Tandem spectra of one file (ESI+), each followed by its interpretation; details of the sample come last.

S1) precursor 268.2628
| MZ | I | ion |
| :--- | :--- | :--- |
| 67.054 | 8.8 | C5H7+ |
| 69.070 | 10.1 | C5H9+ |
| 79.054 | 4.9 | C6H7+ |
| 81.070 | 14.5 | C6H9+ |
| 83.085 | 8.0 | C6H11+ |
| 93.070 | 8.4 | C7H9+ |
| 95.085 | 15.6 | C7H11+ |
| 97.101 | 5.3 | C7H13+ |
| 107.085 | 7.0 | C8H11+ |
| 109.101 | 6.6 | C8H13+ |
| 121.101 | 8.9 |  |
| 135.116 | 5.9 | C10H15+ |
| 250.252 | 35.7 | C17H32N+ |
| 268.263 | 100.0 | precursor |
Assignment: The ion is C17H34NO+. Observed at 4.9 min.

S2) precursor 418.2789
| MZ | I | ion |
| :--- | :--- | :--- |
| 67.054 | 21.9 | C5H7+ |
| 81.070 | 44.2 | C6H9+ |
| 95.085 | 48.6 | C7H11+ |
| 104.034 | 57.6 | C3H6NO3+ |
| 109.101 | 24.3 | C8H13+ |
| 261.221 | 14.1 | C18H29O+ |
| 320.258 | 30.2 | C20H34NO2+ |
| 338.268 | 16.1 | C20H36NO3+ |
| 346.237 | 12.2 | C21H32NO3+ |
| 364.247 | 46.5 | C21H34NO4+ |
| 382.258 | 88.6 | C21H36NO5+ |
| 383.261 | 12.9 |  |
| 400.268 | 100.0 | C21H38NO6+ |
| 401.272 | 14.5 |  |
Assignment: Ion C21H40NO7+, likely [M+H]+ of C21H39NO7; structure open. Observed at 5.2 min.
Candidates for C21H39NO7 [M+H]+, with the chance of each: Sphingofungin E, CCCCCCC(=O)CCCCCCC=CC(O)C(O)C(O)C(N)(CO)C(=O)O (0.20) | something else (0.80)

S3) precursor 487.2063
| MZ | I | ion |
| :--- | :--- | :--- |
| 134.096 | 8.0 | C9H12N+ |
| 150.091 | 4.1 | C9H12NO+ |
| 162.091 | 100.0 | C10H12NO+ |
| 163.099 | 20.6 | C10H13NO+• |
| 164.107 | 3.9 |  |
| 172.039 | 4.3 | C10H6NO2+ |
| 180.102 | 2.9 |  |
| 190.050 | 4.0 | C10H8NO3+ |
| 190.086 | 17.4 | C11H12NO2+ |
| 191.094 | 4.8 |  |
| 208.060 | 4.1 | C10H10NO4+ |
| 208.096 | 4.2 | C11H14NO3+ |
| 234.112 | 4.8 | C13H16NO3+ |
| 469.200 | 3.0 |  |
Assignment: Best ion formula, uncertain: C25H31N2O8+. This ion alone may not settle the call. Observed at 3.8 min.

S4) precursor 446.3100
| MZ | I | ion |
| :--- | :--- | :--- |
| 81.070 | 10.6 | C6H9+ |
| 88.039 | 49.1 | C3H6NO2+ |
| 95.085 | 13.1 | C7H11+ |
| 109.101 | 9.8 | C8H13+ |
| 262.252 | 77.8 | C18H32N+ |
| 263.257 | 8.6 |  |
| 280.263 | 78.7 | C18H34NO+ |
| 281.266 | 10.1 |  |
| 308.258 | 52.5 | C19H34NO2+ |
| 326.268 | 100.0 | C19H36NO3+ |
| 327.271 | 14.2 |  |
| 368.279 | 8.9 | C21H38NO4+ |
| 386.289 | 52.0 | C21H40NO5+ |
| 446.310 | 44.1 | precursor |
Assignment: Ion C23H44NO7+, likely [M+H]+ of C23H43NO7; structure open. Observed at 5.1 min.

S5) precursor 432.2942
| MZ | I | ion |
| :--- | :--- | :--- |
| 67.054 | 7.7 | C5H7+ |
| 74.024 | 31.9 | C2H4NO2+ |
| 81.070 | 14.7 | C6H9+ |
| 95.085 | 17.2 | C7H11+ |
| 109.101 | 11.4 | C8H13+ |
| 121.101 | 8.0 |  |
| 135.117 | 8.7 | C10H15+ |
| 248.237 | 49.9 | C17H30N+ |
| 266.247 | 41.1 | C17H32NO+ |
| 294.242 | 28.4 | C18H32NO2+ |
| 312.253 | 100.0 | C18H34NO3+ |
| 313.256 | 12.6 |  |
| 372.273 | 31.9 | C20H38NO5+ |
| 432.294 | 18.9 | precursor |
Assignment: Ion C22H42NO7+, likely [M+H]+ of C22H41NO7; structure open. Observed at 5.0 min.

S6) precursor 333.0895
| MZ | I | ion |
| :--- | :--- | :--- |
| 158.973 | 7.9 | C5H3O4S+ |
| 188.052 | 17.4 | C11H10NS+ |
| 204.047 | 7.9 | C11H10NOS+ |
| 230.063 | 12.3 | C13H12NOS+ |
| 231.057 | 13.4 |  |
| 245.074 | 7.8 | C13H13N2OS+ |
| 270.042 | 58.3 |  |
| 273.069 | 8.9 | C14H13N2O2S+ |
| 288.052 | 68.8 |  |
| 293.057 | 100.0 | C13H13N2O4S+ |
| 301.063 | 94.4 | C15H13N2O3S+ |
| 302.070 | 45.4 | C15H14N2O3S+• |
| 311.068 | 26.9 |  |
| 333.088 | 25.4 | precursor |
Assignment: Ion C16H17N2O4S+, likely [M+H]+ of C16H16N2O4S; structure open. Observed at 4.1 min.

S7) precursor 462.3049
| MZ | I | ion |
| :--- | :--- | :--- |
| 60.045 | 10.0 | C2H6NO+ |
| 81.070 | 6.8 | C6H9+ |
| 88.039 | 7.7 | C3H6NO2+ |
| 95.085 | 6.6 | C7H11+ |
| 116.034 | 12.2 | C4H6NO3+ |
| 144.029 | 4.2 | C5H6NO4+ |
| 292.263 | 35.8 | C19H34NO+ |
| 310.273 | 4.5 | C19H36NO2+ |
| 320.258 | 9.5 | C20H34NO2+ |
| 338.268 | 100.0 | C20H36NO3+ |
| 339.271 | 12.6 |  |
| 366.263 | 78.0 | C21H36NO4+ |
| 367.266 | 10.0 |  |
| 384.274 | 14.6 | C21H38NO5+ |
Assignment: Formula C23H43NO8 ([M+H]+), rings plus double bonds: 3. No structure assigned. Observed at 5.3 min.

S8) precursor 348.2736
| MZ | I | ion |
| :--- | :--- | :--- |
| 74.023 | 24.1 | C2H4NO2+ |
| 81.070 | 12.0 | C6H9+ |
| 95.085 | 12.3 | C7H11+ |
| 109.101 | 10.5 | C8H13+ |
| 121.101 | 8.0 |  |
| 248.237 | 43.3 | C17H30N+ |
| 266.247 | 37.1 | C17H32NO+ |
| 284.258 | 9.1 | C17H34NO2+ |
| 294.242 | 24.6 | C18H32NO2+ |
| 312.252 | 100.0 | C18H34NO3+ |
| 313.256 | 13.2 |  |
| 330.263 | 57.3 | C18H36NO4+ |
| 331.266 | 7.1 |  |
| 348.273 | 16.5 | precursor |
Assignment: Ion C18H38NO5+, likely [M+H]+ of C18H37NO5; structure open. Observed at 3.8 min.

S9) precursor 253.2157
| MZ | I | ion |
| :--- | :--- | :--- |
| 67.054 | 48.4 | C5H7+ |
| 71.049 | 19.4 | C4H7O+ |
| 81.070 | 100.0 | C6H9+ |
| 85.065 | 17.7 | C5H9O+ |
| 93.070 | 18.8 | C7H9+ |
| 95.085 | 76.8 | C7H11+ |
| 107.085 | 17.1 | C8H11+ |
| 109.101 | 37.1 | C8H13+ |
| 121.101 | 25.2 |  |
| 123.117 | 24.9 | C9H15+ |
| 133.101 | 18.3 | C10H13+ |
| 135.117 | 45.4 | C10H15+ |
| 212.128 | 51.6 |  |
| 253.216 | 47.0 | precursor |
Assignment: The ion is C16H29O2+. Observed at 5.3 min.

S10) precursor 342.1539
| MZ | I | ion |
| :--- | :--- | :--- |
| 69.942 | 9.7 |  |
| 95.085 | 7.5 | C7H11+ |
| 201.055 | 13.8 |  |
| 219.065 | 37.8 |  |
| 233.081 | 7.4 | C13H13O4+ |
| 247.060 | 31.6 | C13H11O5+ |
| 261.075 | 14.7 | C14H13O5+ |
| 265.070 | 61.1 | C13H13O6+ |
| 278.050 | 16.3 |  |
| 279.086 | 100.0 | C14H15O6+ |
| 280.089 | 8.6 |  |
| 297.097 | 20.0 | C14H17O7+ |
| 301.065 | 11.9 |  |
| 319.075 | 9.0 |  |
Assignment: Ion C16H24NO7+, likely [M+NH4]+ of C16H20O7; structure open. Observed at 3.7 min.

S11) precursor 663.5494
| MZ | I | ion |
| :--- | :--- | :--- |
| 74.024 | 13.2 | C2H4NO2+ |
| 81.070 | 2.8 |  |
| 95.085 | 3.9 |  |
| 135.117 | 2.7 |  |
| 250.252 | 30.6 | C17H32N+ |
| 251.257 | 3.0 |  |
| 268.263 | 30.6 | C17H34NO+ |
| 269.266 | 2.8 |  |
| 296.258 | 26.3 | C18H34NO2+ |
| 297.261 | 3.0 |  |
| 314.268 | 100.0 | C18H36NO3+ |
| 315.271 | 9.9 |  |
| 332.279 | 32.9 | C18H38NO4+ |
| 333.282 | 3.3 |  |
Assignment: The ion is C36H75N2O8+. Observed at 4.9 min.

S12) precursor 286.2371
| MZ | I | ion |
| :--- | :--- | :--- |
| 67.054 | 11.0 | C5H7+ |
| 69.070 | 10.9 | C5H9+ |
| 74.023 | 44.5 | C2H4NO2+ |
| 81.070 | 17.3 | C6H9+ |
| 93.070 | 9.0 | C7H9+ |
| 95.085 | 16.3 | C7H11+ |
| 109.101 | 12.6 | C8H13+ |
| 113.059 | 68.1 | C6H9O2+ |
| 121.101 | 15.0 |  |
| 135.116 | 10.0 | C10H15+ |
| 222.221 | 100.0 | C15H28N+ |
| 240.232 | 69.2 | C15H30NO+ |
| 268.226 | 51.0 | C16H30NO2+ |
| 286.237 | 75.0 | precursor |
Assignment: The ion is C16H32NO3+. Observed at 4.2 min.

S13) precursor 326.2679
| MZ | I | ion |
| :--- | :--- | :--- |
| 58.065 | 4.5 | C3H8N+ |
| 81.070 | 3.4 |  |
| 85.101 | 6.2 | C6H13+ |
| 88.039 | 24.6 | C3H6NO2+ |
| 93.070 | 2.0 |  |
| 95.085 | 4.4 | C7H11+ |
| 113.096 | 7.8 | C7H13O+ |
| 135.117 | 3.2 |  |
| 241.216 | 7.5 | C15H29O2+ |
| 280.263 | 100.0 | C18H34NO+ |
| 281.268 | 10.2 |  |
| 282.279 | 5.2 | C18H36NO+ |
| 298.273 | 2.7 |  |
| 326.268 | 48.8 | precursor |
Assignment: The ion is C19H36NO3+. Observed at 5.1 min.

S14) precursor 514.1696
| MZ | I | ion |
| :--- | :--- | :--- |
| 151.039 | 10.3 | C8H7O3+ |
| 161.059 | 10.3 | C10H9O2+ |
| 162.067 | 2.5 |  |
| 190.062 | 9.4 |  |
| 193.049 | 3.1 |  |
| 202.049 | 2.4 |  |
| 213.077 | 2.3 |  |
| 217.049 | 100.0 | C12H9O4+ |
| 218.052 | 6.1 |  |
| 235.059 | 11.0 | C12H11O5+ |
| 452.164 | 2.2 |  |
| 496.158 | 8.3 | C26H26NO9+ |
Assignment: The ion is C26H28NO10+. Observed at 3.9 min.

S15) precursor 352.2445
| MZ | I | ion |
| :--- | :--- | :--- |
| 95.085 | 0.5 |  |
| 213.125 | 1.4 |  |
| 277.213 | 20.6 | C16H30NaO2+ |
| 278.217 | 1.9 |  |
| 288.229 | 0.9 | C17H31NNaO+ |
| 290.245 | 17.8 | C17H33NNaO+ |
| 291.250 | 1.8 |  |
| 306.239 | 0.6 |  |
| 307.224 | 0.9 | C17H32NaO3+ |
| 308.255 | 1.2 | C17H35NNaO2+ |
| 316.224 | 4.5 |  |
| 317.206 | 1.8 |  |
| 334.235 | 4.8 | C18H33NNaO3+ |
| 352.245 | 100.0 | precursor |
Assignment: Ion C18H35NNaO4+, likely [M+Na]+ of C18H35NO4; structure open. Observed at 5.0 min.

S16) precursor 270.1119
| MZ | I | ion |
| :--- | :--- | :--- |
| 67.054 | 2.9 | C5H7+ |
| 69.070 | 1.8 | C5H9+ |
| 81.070 | 4.6 | C6H9+ |
| 93.070 | 2.7 | C7H9+ |
| 95.085 | 2.8 | C7H11+ |
| 105.070 | 1.4 | C8H9+ |
| 107.085 | 2.0 | C8H11+ |
| 121.101 | 1.8 |  |
| 133.065 | 13.8 | C9H9O+ |
| 149.132 | 2.8 |  |
| 161.059 | 32.8 | C10H9O2+ |
| 162.063 | 2.2 |  |
| 252.102 | 3.3 |  |
| 270.112 | 100.0 | precursor |
Assignment: The ion is C16H16NO3+. Class: Cinnamic acids and derivatives. Observed at 4.5 min.

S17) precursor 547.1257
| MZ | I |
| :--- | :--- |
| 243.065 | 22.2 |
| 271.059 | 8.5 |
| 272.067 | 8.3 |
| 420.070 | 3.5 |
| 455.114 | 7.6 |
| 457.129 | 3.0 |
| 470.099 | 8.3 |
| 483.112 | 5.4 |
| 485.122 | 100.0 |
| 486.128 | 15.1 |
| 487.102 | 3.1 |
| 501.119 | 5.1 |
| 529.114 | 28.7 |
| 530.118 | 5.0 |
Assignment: No annotation. Observed at 5.1 min.

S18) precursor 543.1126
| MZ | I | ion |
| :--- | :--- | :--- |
| 221.044 | 8.0 | C11H9O5+ |
| 249.039 | 18.7 | C12H9O6+ |
| 261.039 | 16.8 | C13H9O6+ |
| 263.054 | 36.6 | C13H11O6+ |
| 271.059 | 13.7 | C15H11O5+ |
| 274.046 | 8.4 |  |
| 275.054 | 13.9 | C14H11O6+ |
| 276.062 | 32.2 | C14H12O6+• |
| 277.069 | 8.0 |  |
| 289.070 | 100.0 | C15H13O6+ |
| 290.073 | 8.4 |  |
| 465.043 | 15.2 | C23H13O11+ |
| 507.090 | 13.2 | C26H19O11+ |
| 525.101 | 19.8 | C26H21O12+ |
Assignment: Best ion formula, uncertain: C26H23O13+. Observed at 4.4 min.

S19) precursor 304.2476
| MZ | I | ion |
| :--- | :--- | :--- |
| 69.070 | 5.6 | C5H9+ |
| 74.023 | 24.5 | C2H4NO2+ |
| 81.070 | 7.7 | C6H9+ |
| 95.085 | 7.1 | C7H11+ |
| 113.059 | 42.3 | C6H9O2+ |
| 121.101 | 7.2 |  |
| 135.117 | 5.6 | C10H15+ |
| 222.221 | 58.8 | C15H28N+ |
| 240.232 | 47.5 | C15H30NO+ |
| 244.068 | 5.8 |  |
| 268.226 | 32.1 | C16H30NO2+ |
| 286.237 | 100.0 | C16H32NO3+ |
| 287.240 | 9.0 |  |
| 304.248 | 6.0 | precursor |
Assignment: Ion C16H34NO4+, likely [M+H]+ of C16H33NO4; structure open. Observed at 4.2 min.

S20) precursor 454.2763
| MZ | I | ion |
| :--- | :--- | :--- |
| 311.188 | 1.3 |  |
| 319.223 | 7.0 | C18H32NaO3+ |
| 332.255 | 11.1 | C19H35NNaO2+ |
| 334.235 | 2.9 | C18H33NNaO3+ |
| 379.244 | 24.1 | C20H36NaO5+ |
| 380.247 | 3.2 |  |
| 390.262 | 1.8 | C21H37NNaO4+ |
| 392.276 | 22.5 | C21H39NNaO4+ |
| 393.279 | 3.1 |  |
| 394.255 | 12.1 | C20H37NNaO5+ |
| 395.258 | 1.7 |  |
| 418.255 | 2.0 |  |
| 436.266 | 1.7 | C22H39NNaO6+ |
| 454.276 | 100.0 | precursor |
Assignment: Ion C22H41NNaO7+, likely [M+Na]+ of C22H41NO7; structure open. Observed at 5.0 min.
Candidates for C22H41NO7 [M+Na]+, with the chance of each: Sphingofungin C, CCCCCCC(O)CCCCCCC=CC(OC(C)=O)C(O)C(O)C(N)C(=O)O (0.08) | 4-acetyloxy-2-amino-3,5,14-trihydroxyicos-6-enoic acid, CCCCCCC(O)CCCCCCC=CC(O)C(OC(C)=O)C(O)C(N)C(=O)O (0.04) | something else (0.88)

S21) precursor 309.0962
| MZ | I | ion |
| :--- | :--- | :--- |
| 212.971 | 4.2 |  |
| 221.044 | 21.8 | C11H9O5+ |
| 226.951 | 3.2 |  |
| 230.982 | 4.6 |  |
| 249.039 | 100.0 | C12H9O6+ |
| 250.042 | 8.0 |  |
| 291.085 | 40.3 | C15H15O6+ |
| 292.089 | 4.0 |  |
Assignment: The ion is C15H17O7+. Observed at 4.0 min.

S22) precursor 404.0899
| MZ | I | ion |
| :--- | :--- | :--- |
| 200.052 | 24.8 | C12H10NS+ |
| 244.042 | 18.2 | C13H10NO2S+ |
| 263.161 | 18.3 |  |
| 271.053 | 14.4 | C14H11N2O2S+ |
| 272.060 | 18.2 | C14H12N2O2S+• |
| 287.048 | 26.7 | C14H11N2O3S+ |
| 301.063 | 17.5 | C15H13N2O3S+ |
| 315.042 | 17.2 | C15H11N2O4S+ |
| 316.047 | 15.0 |  |
| 317.058 | 19.5 | C15H13N2O4S+ |
| 347.069 | 19.9 | C16H15N2O5S+ |
| 372.064 | 100.0 | C17H14N3O5S+ |
| 373.071 | 56.9 | C17H15N3O5S+• |
| 404.090 | 71.0 | precursor |
Assignment: Formula C18H17N3O6S ([M+H]+), rings plus double bonds: 12. No structure assigned. Observed at 4.2 min.

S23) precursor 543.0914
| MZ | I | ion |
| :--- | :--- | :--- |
| 175.038 | 6.2 | C10H7O3+ |
| 203.033 | 46.9 | C11H7O4+ |
| 243.159 | 9.8 |  |
| 245.044 | 100.0 | C13H9O5+ |
| 246.048 | 7.1 |  |
| 297.039 | 11.6 | C16H9O6+ |
| 298.046 | 12.4 | C16H10O6+• |
| 299.054 | 5.7 | C16H11O6+ |
| 325.033 | 27.4 | C17H9O7+ |
| 455.075 | 12.7 | C26H15O8+ |
| 483.069 | 5.6 | C27H15O9+ |
| 515.095 | 8.3 | C28H19O10+ |
| 525.079 | 6.0 | C29H17O10+ |
| 543.091 | 10.4 | precursor |
Assignment: Ion C29H19O11+, likely [M+H]+ of C29H18O11; structure open. Observed at 5.1 min.

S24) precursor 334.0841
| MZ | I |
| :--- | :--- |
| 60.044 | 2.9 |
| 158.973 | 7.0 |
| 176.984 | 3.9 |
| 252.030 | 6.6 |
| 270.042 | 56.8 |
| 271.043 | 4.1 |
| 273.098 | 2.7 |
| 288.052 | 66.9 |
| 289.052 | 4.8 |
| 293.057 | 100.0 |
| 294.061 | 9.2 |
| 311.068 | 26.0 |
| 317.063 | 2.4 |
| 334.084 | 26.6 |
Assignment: No annotation. Observed at 4.3 min.

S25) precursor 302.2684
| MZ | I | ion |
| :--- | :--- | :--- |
| 67.054 | 11.7 | C5H7+ |
| 69.070 | 13.4 | C5H9+ |
| 81.070 | 18.1 | C6H9+ |
| 83.085 | 9.8 | C6H11+ |
| 95.085 | 26.0 | C7H11+ |
| 109.101 | 15.1 | C8H13+ |
| 224.237 | 100.0 | C15H30N+ |
| 225.240 | 9.5 |  |
| 231.065 | 11.9 |  |
| 242.247 | 83.0 | C15H32NO+ |
| 261.075 | 13.2 |  |
| 266.284 | 28.9 |  |
| 284.294 | 14.7 |  |
| 302.268 | 41.6 | precursor |
Assignment: Ion C17H36NO3+, likely [M+H]+ of C17H35NO3; structure open. Observed at 5.1 min.

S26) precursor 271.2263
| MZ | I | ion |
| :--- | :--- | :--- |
| 69.070 | 88.8 | C5H9+ |
| 81.070 | 53.0 | C6H9+ |
| 83.085 | 76.1 | C6H11+ |
| 95.085 | 64.1 | C7H11+ |
| 97.101 | 98.8 | C7H13+ |
| 109.101 | 36.7 | C8H13+ |
| 111.117 | 51.6 | C8H15+ |
| 121.101 | 30.5 |  |
| 133.101 | 36.0 | C10H13+ |
| 135.117 | 33.4 | C10H15+ |
| 147.117 | 32.8 | C11H15+ |
| 161.132 | 32.9 |  |
| 217.195 | 100.0 | C16H25+ |
| 235.205 | 85.8 | C16H27O+ |
Assignment: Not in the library, but it fragments like 16-hydroxypalmitic acid (O=C(O)CCCCCCCCCCCCCCCO) offset by -2.0157 = -H2. Ion C16H31O3+, neutral C16H30O3. Likely change: two fewer hydrogens (one more ring or double bond). The link is tentative. Observed at 4.8 min.

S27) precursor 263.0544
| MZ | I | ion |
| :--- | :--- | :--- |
| 161.023 | 42.1 | C9H5O3+ |
| 191.070 | 4.4 | C11H11O3+ |
| 202.026 | 4.5 | C11H6O4+• |
| 203.033 | 4.6 | C11H7O4+ |
| 217.049 | 21.5 | C12H9O4+ |
| 217.083 | 4.3 |  |
| 219.065 | 6.2 | C12H11O4+ |
| 220.036 | 17.0 | C11H8O5+• |
| 231.028 | 27.4 | C12H7O5+ |
| 235.060 | 18.9 | C12H11O5+ |
| 245.044 | 41.5 | C13H9O5+ |
| 245.080 | 6.3 |  |
| 248.031 | 11.4 | C12H8O6+• |
| 263.055 | 100.0 | precursor |
Assignment: The ion is C13H11O6+. Observed at 3.9 min.

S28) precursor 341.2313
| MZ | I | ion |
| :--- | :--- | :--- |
| 67.054 | 20.5 | C5H7+ |
| 71.085 | 40.9 | C5H11+ |
| 81.070 | 35.0 | C6H9+ |
| 93.070 | 21.9 | C7H9+ |
| 99.080 | 53.6 | C6H11O+ |
| 107.085 | 21.4 | C8H11+ |
| 109.065 | 44.5 | C7H9O+ |
| 135.117 | 50.2 | C10H15+ |
| 137.060 | 100.0 | C8H9O2+ |
| 157.101 | 20.7 | C12H13+ |
| 175.111 | 18.6 | C12H15O+ |
| 273.184 | 23.1 | C18H25O2+ |
| 278.050 | 25.1 |  |
| 294.278 | 28.6 |  |
Assignment: The ion is C19H33O5+. Observed at 5.2 min.

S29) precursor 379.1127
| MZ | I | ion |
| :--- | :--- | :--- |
| 95.049 | 7.2 | C6H7O+ |
| 97.028 | 24.0 | C5H5O2+ |
| 107.049 | 100.0 | C7H7O+ |
| 109.101 | 6.2 | C8H13+ |
| 113.034 | 22.9 | C4H5N2O2+ |
| 115.039 | 7.0 |  |
| 121.101 | 6.7 |  |
| 123.044 | 9.8 | C7H7O2+ |
| 132.080 | 7.7 | C9H10N+ |
| 189.163 | 8.8 |  |
| 240.966 | 14.7 |  |
| 267.086 | 8.1 | C13H15O6+ |
| 343.228 | 9.6 |  |
| 361.239 | 9.6 |  |
Assignment: Ion C17H19N2O8+, likely [M+H]+ of C17H18N2O8; structure open. Class: Pyrimidine nucleosides. Observed at 4.7 min.

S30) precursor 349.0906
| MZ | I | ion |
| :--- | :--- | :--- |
| 69.033 | 30.6 | C4H5O+ |
| 83.049 | 22.6 | C5H7O+ |
| 129.054 | 59.0 | C6H9O3+ |
| 175.111 | 32.0 |  |
| 237.039 | 23.2 | C11H9O6+ |
| 272.091 | 29.7 |  |
| 285.075 | 23.2 | C16H13O5+ |
| 289.035 | 27.1 |  |
| 289.071 | 100.0 | C15H13O6+ |
| 303.088 | 35.2 |  |
| 313.070 | 40.5 | C17H13O6+ |
| 331.081 | 99.0 | C17H15O7+ |
| 331.187 | 26.3 |  |
| 349.091 | 37.2 | precursor |
Assignment: Ion C17H17O8+, likely [M+H]+ of C17H16O8; structure open. Observed at 4.3 min.
Candidates for C17H16O8 [M+H]+, with the chance of each: COc1cc(O)c2c(c1)C(=O)C13CC(CC(=O)O)OC(C)C1(O3)C2=O (in silico) (0.09) | COc1cc(O)c(C(C=O)C(O)CO)c2oc(=O)c3c(c12)CCC3=O (0.06) | COC1=CC(=O)c2c(O)c3c(c(O)c2C1=O)OC(CC(C)=O)CC3O (0.05) | something else (0.80)

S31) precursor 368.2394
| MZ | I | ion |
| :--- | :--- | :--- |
| 83.010 | 1.9 | C2H4NaO2+ |
| 279.229 | 3.8 | C16H32NaO2+ |
| 293.208 | 14.4 | C16H30NaO3+ |
| 294.212 | 1.7 |  |
| 306.239 | 15.8 | C17H33NNaO2+ |
| 306.276 | 8.8 |  |
| 308.219 | 16.7 | C16H31NNaO3+ |
| 309.222 | 2.1 |  |
| 324.250 | 1.3 | C17H35NNaO3+ |
| 328.285 | 1.3 |  |
| 332.219 | 3.6 |  |
| 350.229 | 5.6 | C18H33NNaO4+ |
| 350.267 | 1.3 |  |
| 368.239 | 100.0 | precursor |
Assignment: Ion C18H35NNaO5+, likely [M+Na]+ of C18H35NO5; structure open. Observed at 5.0 min.

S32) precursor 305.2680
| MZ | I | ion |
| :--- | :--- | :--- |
| 67.054 | 21.6 | C5H7+ |
| 69.070 | 15.9 | C5H9+ |
| 81.070 | 51.6 | C6H9+ |
| 95.085 | 58.6 | C7H11+ |
| 97.101 | 14.8 | C7H13+ |
| 109.101 | 29.5 | C8H13+ |
| 113.059 | 100.0 | C6H9O2+ |
| 114.063 | 50.6 |  |
| 121.101 | 20.8 |  |
| 123.117 | 17.4 | C9H15+ |
| 135.117 | 20.2 | C10H15+ |
| 137.132 | 14.0 | C10H17+ |
| 233.226 | 13.7 | C17H29+ |
| 251.236 | 17.1 | C17H31O+ |
Assignment: Ion C17H37O4+, likely [M+H]+ of C17H36O4; structure open. Observed at 4.5 min.

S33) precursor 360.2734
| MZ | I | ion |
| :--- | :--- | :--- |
| 81.070 | 5.5 | C6H9+ |
| 88.039 | 33.3 | C3H6NO2+ |
| 95.085 | 6.4 | C7H11+ |
| 109.101 | 4.4 | C8H13+ |
| 162.127 | 8.4 | C11H16N+ |
| 236.237 | 62.1 | C16H30N+ |
| 237.240 | 5.4 |  |
| 254.247 | 63.2 | C16H32NO+ |
| 255.251 | 5.5 |  |
| 282.242 | 47.5 | C17H32NO2+ |
| 283.245 | 4.8 |  |
| 300.252 | 100.0 | C17H34NO3+ |
| 301.256 | 10.8 |  |
| 360.273 | 18.4 | precursor |
Assignment: Ion C19H38NO5+, likely [M+H]+ of C19H37NO5; structure open. Observed at 5.1 min.

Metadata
Organism or sample type: Alternaria
Instrument: Q Exactive
Extract: ethyl acetate
Material: fungal culture extract
Method: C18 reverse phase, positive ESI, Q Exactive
Time: 3 weeks
Dataset: Chemical and Genetic Fungal Diversity
